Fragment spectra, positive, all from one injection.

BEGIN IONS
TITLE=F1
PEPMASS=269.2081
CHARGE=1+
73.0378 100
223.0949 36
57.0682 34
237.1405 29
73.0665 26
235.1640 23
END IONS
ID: No annotation.

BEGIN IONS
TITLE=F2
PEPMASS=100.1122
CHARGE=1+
44.0496 100 C2H6N+ loss of C4H8
100.1112 30 C6H14N+ precursor
72.0804 28 C4H10N+ loss of C2H4
58.0285 19
69.0337 15
71.9288 14
83.0844 13 C6H11+ loss of NH3
55.0541 11 C4H7+ loss of C2H7N
72.9366 7
98.0586 6
41.0381 5 C3H5+ loss of C3H9N
56.0491 5 C3H6N+ loss of C3H8
71.9508 4
END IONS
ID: C6H14N+; most likely C6H13N as [M+H]+. No structure assigned. (p = 0.97).
Possible structures for C6H13N [M+H]+ (probability): CC1CCCCN1, p=13%; Cyclohexylamine, NC1CCCCC1, p=6%; 2,5-dimethylpyrrolidine, CC1CCC(C)N1, p=3%; not listed, p=78%

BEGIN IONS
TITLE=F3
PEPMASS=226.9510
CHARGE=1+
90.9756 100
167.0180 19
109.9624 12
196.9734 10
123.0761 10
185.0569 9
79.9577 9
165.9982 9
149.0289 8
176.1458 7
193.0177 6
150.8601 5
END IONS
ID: No annotation.

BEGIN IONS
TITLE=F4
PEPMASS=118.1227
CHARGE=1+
44.0502 100 C2H6N+ loss of C4H10O
72.0811 85 C4H10N+ loss of C2H6O
45.0340 61 C2H5O+ loss of C4H11N
100.1118 48 C6H14N+ loss of H2O
118.1221 28 C6H16NO+ precursor
74.0966 21 C4H12N+ loss of C2H4O
58.0650 19 C3H8N+ loss of C3H8O
59.0727 12
46.0658 6 C2H8N+ loss of C4H8O
END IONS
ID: N,N-Diethylethanolamine, C6H15NO, [M+H]+, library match (level 2). SMILES C(O)CN(CC)CC Isomers are not excluded. Belongs to Organonitrogen compounds.

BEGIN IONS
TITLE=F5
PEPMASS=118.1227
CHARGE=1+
44.0501 100 C2H6N+ loss of C4H10O
72.0811 84 C4H10N+ loss of C2H6O
100.1121 65 C6H14N+ loss of H2O
45.0341 50 C2H5O+ loss of C4H11N
58.0658 31 C3H8N+ loss of C3H8O
118.1222 29 C6H16NO+ precursor
74.0968 29 C4H12N+ loss of C2H4O
59.0732 12
46.0654 6 C2H8N+ loss of C4H8O
END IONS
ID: [M+H]+ of N,N-Diethylethanolamine (C6H15NO); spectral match. CCN(CC)CCO. (Organonitrogen compounds).

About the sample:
Organism: Homo sapiens
Acquired on: 6545 Q-TOF LC/MS
Study: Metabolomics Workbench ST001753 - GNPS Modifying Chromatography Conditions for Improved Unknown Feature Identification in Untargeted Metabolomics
